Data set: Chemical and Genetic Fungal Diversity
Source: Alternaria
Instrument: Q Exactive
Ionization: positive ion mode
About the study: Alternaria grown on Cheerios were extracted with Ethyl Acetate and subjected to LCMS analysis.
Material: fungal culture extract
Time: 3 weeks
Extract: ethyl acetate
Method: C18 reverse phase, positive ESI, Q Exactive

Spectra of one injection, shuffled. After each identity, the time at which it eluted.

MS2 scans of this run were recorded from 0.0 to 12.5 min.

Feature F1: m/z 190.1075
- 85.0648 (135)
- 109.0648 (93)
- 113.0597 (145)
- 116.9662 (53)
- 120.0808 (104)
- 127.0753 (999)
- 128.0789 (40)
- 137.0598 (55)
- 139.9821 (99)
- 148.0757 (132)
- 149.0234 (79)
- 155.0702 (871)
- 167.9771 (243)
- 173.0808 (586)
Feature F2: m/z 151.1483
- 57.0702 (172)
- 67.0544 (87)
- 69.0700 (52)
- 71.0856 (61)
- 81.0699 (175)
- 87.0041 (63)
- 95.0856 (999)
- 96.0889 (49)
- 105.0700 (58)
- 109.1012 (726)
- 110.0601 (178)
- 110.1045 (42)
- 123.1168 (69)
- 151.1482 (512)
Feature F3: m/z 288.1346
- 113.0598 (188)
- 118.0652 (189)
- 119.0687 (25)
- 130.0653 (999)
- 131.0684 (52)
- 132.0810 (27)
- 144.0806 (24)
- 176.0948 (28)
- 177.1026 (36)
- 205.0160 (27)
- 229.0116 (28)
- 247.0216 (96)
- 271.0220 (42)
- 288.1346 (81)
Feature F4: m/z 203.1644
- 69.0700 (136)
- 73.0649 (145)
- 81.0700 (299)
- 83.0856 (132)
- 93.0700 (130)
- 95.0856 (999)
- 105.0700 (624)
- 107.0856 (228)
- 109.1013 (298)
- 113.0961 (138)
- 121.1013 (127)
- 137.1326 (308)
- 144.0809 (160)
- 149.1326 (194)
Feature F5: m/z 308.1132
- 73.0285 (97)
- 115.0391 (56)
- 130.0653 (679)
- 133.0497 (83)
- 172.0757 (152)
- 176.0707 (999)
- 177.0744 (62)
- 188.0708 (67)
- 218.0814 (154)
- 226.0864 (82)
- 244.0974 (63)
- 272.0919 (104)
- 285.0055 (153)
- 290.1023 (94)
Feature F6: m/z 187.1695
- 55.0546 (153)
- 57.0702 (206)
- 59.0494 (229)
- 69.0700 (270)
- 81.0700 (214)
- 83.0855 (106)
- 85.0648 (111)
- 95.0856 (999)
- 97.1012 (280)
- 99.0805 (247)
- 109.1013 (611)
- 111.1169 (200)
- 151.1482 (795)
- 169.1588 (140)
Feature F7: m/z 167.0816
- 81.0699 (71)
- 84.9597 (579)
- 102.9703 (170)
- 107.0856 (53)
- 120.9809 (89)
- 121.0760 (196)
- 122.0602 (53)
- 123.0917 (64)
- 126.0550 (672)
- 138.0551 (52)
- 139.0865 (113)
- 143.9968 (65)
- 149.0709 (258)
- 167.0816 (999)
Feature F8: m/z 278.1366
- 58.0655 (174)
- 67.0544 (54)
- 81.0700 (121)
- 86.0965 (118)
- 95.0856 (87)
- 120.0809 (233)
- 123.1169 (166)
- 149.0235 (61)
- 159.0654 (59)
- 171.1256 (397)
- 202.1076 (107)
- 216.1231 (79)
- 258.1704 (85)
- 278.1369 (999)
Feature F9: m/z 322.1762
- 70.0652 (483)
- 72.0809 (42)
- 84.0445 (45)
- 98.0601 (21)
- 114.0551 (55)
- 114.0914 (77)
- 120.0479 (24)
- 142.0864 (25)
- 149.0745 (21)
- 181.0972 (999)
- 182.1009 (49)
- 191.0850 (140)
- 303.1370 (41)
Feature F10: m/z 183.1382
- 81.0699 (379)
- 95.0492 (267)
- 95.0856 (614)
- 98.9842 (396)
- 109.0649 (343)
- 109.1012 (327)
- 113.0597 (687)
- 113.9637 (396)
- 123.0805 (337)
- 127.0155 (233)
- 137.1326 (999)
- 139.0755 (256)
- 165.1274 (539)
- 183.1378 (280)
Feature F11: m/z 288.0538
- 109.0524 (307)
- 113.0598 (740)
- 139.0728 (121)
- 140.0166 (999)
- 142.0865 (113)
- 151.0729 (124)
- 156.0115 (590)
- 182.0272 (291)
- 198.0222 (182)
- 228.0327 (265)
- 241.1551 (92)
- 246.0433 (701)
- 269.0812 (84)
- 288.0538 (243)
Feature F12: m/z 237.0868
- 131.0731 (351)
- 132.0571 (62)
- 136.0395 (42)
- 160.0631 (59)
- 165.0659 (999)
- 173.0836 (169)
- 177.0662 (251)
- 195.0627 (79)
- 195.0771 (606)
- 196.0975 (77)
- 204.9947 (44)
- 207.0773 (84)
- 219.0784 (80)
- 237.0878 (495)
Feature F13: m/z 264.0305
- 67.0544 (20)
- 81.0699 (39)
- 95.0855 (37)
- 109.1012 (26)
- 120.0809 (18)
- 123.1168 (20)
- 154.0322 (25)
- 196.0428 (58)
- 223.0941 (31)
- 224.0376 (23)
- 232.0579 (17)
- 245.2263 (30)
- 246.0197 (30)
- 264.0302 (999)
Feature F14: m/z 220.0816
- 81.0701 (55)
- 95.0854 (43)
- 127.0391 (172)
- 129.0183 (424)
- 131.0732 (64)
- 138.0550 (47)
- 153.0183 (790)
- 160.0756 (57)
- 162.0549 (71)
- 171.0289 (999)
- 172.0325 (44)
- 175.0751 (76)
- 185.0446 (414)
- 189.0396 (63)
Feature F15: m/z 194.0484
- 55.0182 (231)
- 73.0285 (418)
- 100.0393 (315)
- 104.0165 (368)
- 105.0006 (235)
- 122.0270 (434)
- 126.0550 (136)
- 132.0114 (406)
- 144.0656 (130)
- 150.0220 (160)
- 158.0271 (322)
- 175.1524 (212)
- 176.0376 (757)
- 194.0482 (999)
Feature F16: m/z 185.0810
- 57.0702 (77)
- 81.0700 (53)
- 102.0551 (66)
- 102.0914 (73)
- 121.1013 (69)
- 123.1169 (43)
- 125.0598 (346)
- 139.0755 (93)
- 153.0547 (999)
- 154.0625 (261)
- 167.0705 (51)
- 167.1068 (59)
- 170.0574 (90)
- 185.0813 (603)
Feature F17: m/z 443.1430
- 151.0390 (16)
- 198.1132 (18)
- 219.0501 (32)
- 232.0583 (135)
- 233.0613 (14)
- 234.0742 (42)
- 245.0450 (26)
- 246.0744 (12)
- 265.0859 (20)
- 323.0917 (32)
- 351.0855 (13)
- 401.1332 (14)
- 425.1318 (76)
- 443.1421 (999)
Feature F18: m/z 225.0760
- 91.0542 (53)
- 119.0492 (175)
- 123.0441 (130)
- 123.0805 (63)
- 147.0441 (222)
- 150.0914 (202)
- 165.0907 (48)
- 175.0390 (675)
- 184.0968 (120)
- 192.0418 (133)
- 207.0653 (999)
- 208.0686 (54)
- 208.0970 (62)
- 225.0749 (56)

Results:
F1 (190.1075): The ion is C8H16NO4+. Elutes at 1.6 min.
Peaks:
85.0648 C5H9O+ (loss of C3H7NO3)
109.0648 C7H9O+ (loss of CH7NO3)
113.0597 C6H9O2+ (loss of C2H7NO2)
127.0753 C7H11O2+ (loss of CH5NO2)
137.0598 C8H9O2+ (loss of 2 H2O + NH3)
155.0702 C8H11O3+ (loss of H2O + NH3)
173.0808 C8H13O4+ (loss of NH3)
F2 (151.1483): The ion is C11H19+. Elutes at 3.4 min.
Peaks:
57.0702 C4H9+ (loss of C7H10)
67.0544 C5H7+ (loss of C6H12)
69.0700 C5H9+ (loss of C6H10)
71.0856 C5H11+ (loss of C6H8)
81.0699 C6H9+ (loss of C5H10)
95.0856 C7H11+ (loss of C4H8)
109.1012 C8H13+ (loss of C3H6)
151.1482 C11H19+ (precursor)
F3 (288.1346): Tentative composition C15H18N3O3+. Elutes at 1.8 min.
Peaks:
113.0598 C6H9O2+ (loss of C9H9N3O)
118.0652 C8H8N+ (loss of C7H10N2O3)
130.0653 C9H8N+ (loss of C6H10N2O3)
288.1346 C15H18N3O3+ (precursor)
F4 (203.1644): Likely formula C11H22O3 ([M+H]+, ion C11H23O3+). Elutes at 3.3 min.
Peaks:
69.0700 C5H9+ (loss of C6H14O3)
73.0649 C4H9O+ (loss of C7H14O2)
81.0700 C6H9+ (loss of C5H14O3)
83.0856 C6H11+ (loss of C5H12O3)
93.0700 C7H9+ (loss of C4H14O3)
95.0856 C7H11+ (loss of C4H12O3)
105.0700 C8H9+ (loss of C3H14O3)
107.0856 C8H11+ (loss of C3H12O3)
109.1013 C8H13+ (loss of C3H10O3)
113.0961 C7H13O+ (loss of C4H10O2)
137.1326 C10H17+ (loss of CH6O3)
149.1326 C11H17+ (loss of 3 H2O)
F5 (308.1132): Likely formula C15H17NO6 ([M+H]+, ion C15H18NO6+). Likely class: Nucleoside and nucleotide analogues. Elutes at 2.8 min.
Peaks:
73.0285 C3H5O2+
115.0391 C5H7O3+ (loss of C10H11NO3)
130.0653 C9H8N+ (loss of C6H10O6)
133.0497 C5H9O4+ (loss of C10H9NO2)
172.0757 C11H10NO+ (loss of C4H8O5)
176.0707 C10H10NO2+ (loss of C5H8O4)
188.0708 C11H10NO2+ (loss of C4H8O4)
218.0814 C12H12NO3+ (loss of C3H6O3)
226.0864 C14H12NO2+ (loss of CH6O4)
244.0974 C14H14NO3+ (loss of CH2O2 + H2O)
272.0919 C15H14NO4+ (loss of 2 H2O)
290.1023 C15H16NO5+ (loss of H2O)
F6 (187.1695): Likely formula C11H22O2 ([M+H]+, ion C11H23O2+). Elutes at 3.4 min.
Peaks:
55.0546 C4H7+ (loss of C7H16O2)
57.0702 C4H9+ (loss of C7H14O2)
59.0494 C3H7O+ (loss of C8H16O)
69.0700 C5H9+ (loss of C6H14O2)
81.0700 C6H9+ (loss of C5H14O2)
83.0855 C6H11+ (loss of C5H12O2)
85.0648 C5H9O+ (loss of C6H14O)
95.0856 C7H11+ (loss of C4H12O2)
97.1012 C7H13+ (loss of C4H10O2)
99.0805 C6H11O+ (loss of C5H12O)
109.1013 C8H13+ (loss of C3H10O2)
111.1169 C8H15+ (loss of C3H8O2)
151.1482 C11H19+ (loss of 2 H2O)
169.1588 C11H21O+ (loss of H2O)
F7 (167.0816): The ion is C8H11N2O2+. Elutes at 1.2 min.
Peaks:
81.0699 C6H9+ (loss of C2H2N2O2)
121.0760 C7H9N2+ (loss of CH2O2)
122.0602 C7H8NO+ (loss of CH3NO)
123.0917 C7H11N2+ (loss of CO2)
126.0550 C6H8NO2+ (loss of C2H3N)
138.0551 C7H8NO2+ (loss of CH3N)
139.0865 C7H11N2O+ (loss of CO)
149.0709 C8H9N2O+ (loss of H2O)
167.0816 C8H11N2O2+ (precursor)
F8 (278.1366): The ion is C13H21NNaO4+. Another ion of the same compound would help confirm this. Elutes at 3.1 min.
Peaks:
58.0655 C3H8N+
67.0544 C5H7+
81.0700 C6H9+ (loss of C7H12NNaO4)
86.0965 C5H12N+ (loss of C8H9NaO4)
95.0856 C7H11+ (loss of C6H10NNaO4)
120.0809 C8H10N+ (loss of C5H11NaO4)
149.0235 C8H5O3+ (loss of C5H16NNaO)
159.0654 C7H11O4+ (loss of C6H10NNa)
202.1076 C9H16NO4+ (loss of C4H5Na)
216.1231 C10H18NO4+ (loss of C3H3Na)
278.1369 C13H21NNaO4+ (precursor)
F9 (322.1762): Tentative composition C16H24N3O4+. Elutes at 2.7 min.
Peaks:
70.0652 C4H8N+
72.0809 C4H10N+
84.0445 C4H6NO+
114.0551 C5H8NO2+
114.0914 C6H12NO+
181.0972 C9H13N2O2+ (loss of C7H11NO2)
191.0850 C15H11+ (loss of CH13N3O4)
F10 (183.1382): Likely formula C11H18O2 ([M+H]+, ion C11H19O2+). Elutes at 3.4 min.
Peaks:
81.0699 C6H9+ (loss of C5H10O2)
95.0492 C6H7O+ (loss of C5H12O)
95.0856 C7H11+ (loss of C4H8O2)
109.0649 C7H9O+ (loss of C4H10O)
109.1012 C8H13+ (loss of C3H6O2)
113.0597 C6H9O2+ (loss of C5H10)
123.0805 C8H11O+ (loss of C3H8O)
137.1326 C10H17+ (loss of CH2O2)
139.0755 C8H11O2+ (loss of C3H8)
165.1274 C11H17O+ (loss of H2O)
183.1378 C11H19O2+ (precursor)
F11 (288.0538): Likely formula C11H13NO6S ([M+H]+, ion C11H14NO6S+). Likely class: Benzene and substituted derivatives. Elutes at 0.6 min.
Peaks:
109.0524 C6H7NO+•
113.0598 C6H9O2+ (loss of C5H5NO4S)
140.0166 C6H6NOS+ (loss of C5H8O5)
142.0865 C7H12NO2+ (loss of C4H2O4S)
156.0115 C6H6NO2S+ (loss of C5H8O4)
182.0272 C8H8NO2S+ (loss of C3H6O4)
198.0222 C8H8NO3S+ (loss of C3H6O3)
228.0327 C9H10NO4S+ (loss of C2H4O2)
246.0433 C9H12NO5S+ (loss of C2H2O)
288.0538 C11H14NO6S+ (precursor)
F12 (237.0868): Tentative composition C11H13N2O4+. Elutes at 1.3 min.
Peaks:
131.0731 C9H9N+•
136.0395 C7H6NO2+ (loss of C4H7NO2)
165.0659 C8H9N2O2+ (loss of C3H4O2)
177.0662 C9H9N2O2+ (loss of C2H4O2)
195.0771 C9H11N2O3+ (loss of C2H2O)
207.0773 C10H11N2O3+ (loss of CH2O)
237.0878 C11H13N2O4+ (precursor)
F13 (264.0305): Likely formula C10H11NO4S ([M+Na]+, ion C10H11NNaO4S+). Another ion of the same compound would help confirm this. Elutes at 2.6 min.
Peaks:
67.0544 C5H7+ (loss of C5H4NNaO4S)
81.0699 C6H9+ (loss of C4H2NNaO4S)
95.0855 C7H11+ (loss of C3NNaO4S)
120.0809 C8H10N+ (loss of C2HNaO4S)
154.0322 C7H8NOS+ (loss of C3H3NaO3)
196.0428 C9H10NO2S+ (loss of CHNaO2)
224.0376 C10H10NO3S+ (loss of HNaO)
232.0579 C10H11NNaO4+ (loss of S)
246.0197 C10H9NNaO3S+ (loss of H2O)
264.0302 C10H11NNaO4S+ (precursor)
F14 (220.0816): Likely formula C8H10O6 ([M+NH4]+, ion C8H14NO6+). Elutes at 1.3 min.
Peaks:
81.0701 C6H9+ (loss of C2H5NO6)
95.0854 C7H11+ (loss of CH3NO6)
127.0391 C6H7O3+ (loss of C2H7NO3)
129.0183 C5H5O4+ (loss of C3H9NO2)
153.0183 C7H5O4+ (loss of CH9NO2)
171.0289 C7H7O5+ (loss of CH7NO)
185.0446 C8H9O5+ (loss of H2O + NH3)
189.0396 C7H9O6+ (loss of CH5N)
F15 (194.0484): Tentative composition C6H12NO4S+. Elutes at 0.4 min.
Peaks:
55.0182 C3H3O+ (loss of C3H9NO3S)
73.0285 C3H5O2+ (loss of C3H7NO2S)
100.0393 C4H6NO2+ (loss of C2H6O2S)
104.0165 C3H6NOS+ (loss of C3H6O3)
105.0006 C3H5O2S+ (loss of C3H7NO2)
122.0270 C3H8NO2S+ (loss of C3H4O2)
126.0550 C6H8NO2+ (loss of H4O2S)
132.0114 C4H6NO2S+ (loss of C2H6O2)
144.0656 C6H10NO3+ (loss of H2OS)
150.0220 C4H8NO3S+ (loss of C2H4O)
158.0271 C6H8NO2S+ (loss of 2 H2O)
176.0376 C6H10NO3S+ (loss of H2O)
194.0482 C6H12NO4S+ (precursor)
F16 (185.0810): [M+H]+ of C9H12O4. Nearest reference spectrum 3,4,5-Trimethoxyphenol, COc1cc(O)cc(OC)c1OC; the fit is partial, so an isomer is as likely. (Benzenoids / Phenols). Elutes at 2.8 min.
Peaks:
125.0598 C7H9O2+ (loss of C2H4O2)
153.0547 C8H9O3+ (loss of CH4O)
154.0625 C8H10O3+•
185.0813 C9H13O4+ (precursor)
F17 (443.1430): Likely formula C20H24N2O8 ([M+Na]+, ion C20H24N2NaO8+). Elutes at 3.3 min.
Peaks:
151.0390 C8H7O3+
198.1132 C10H16NO3+
219.0501 C8H11O7+
232.0583 C10H11NNaO4+
234.0742 C10H13NNaO4+
245.0450 C13H9O5+ (loss of C7H15N2NaO3)
246.0744 C11H13NNaO4+ (loss of C9H11NO4)
265.0859 C17H13O3+ (loss of C3H11N2NaO5)
323.0917 C19H15O5+ (loss of CH9N2NaO3)
401.1332 C18H22N2NaO7+ (loss of C2H2O)
425.1318 C20H22N2NaO7+ (loss of H2O)
443.1421 C20H24N2NaO8+ (precursor)
F18 (225.0760): Formula C11H12O5, ion [M+H]+. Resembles Sinapic acid (COc1cc(C=CC(=O)O)cc(OC)c1O) but not peak for peak; possibly an isomer. Class: Cinnamic acids and derivatives. Elutes at 3.1 min.
Peaks:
91.0542 C7H7+ (loss of C4H6O5)
119.0492 C8H7O+ (loss of C3H6O4)
147.0441 C9H7O2+ (loss of C2H6O3)
175.0390 C10H7O3+ (loss of CH6O2)
192.0418 C10H8O4+•
207.0653 C11H11O4+ (loss of H2O)
225.0749 C11H13O5+ (precursor)
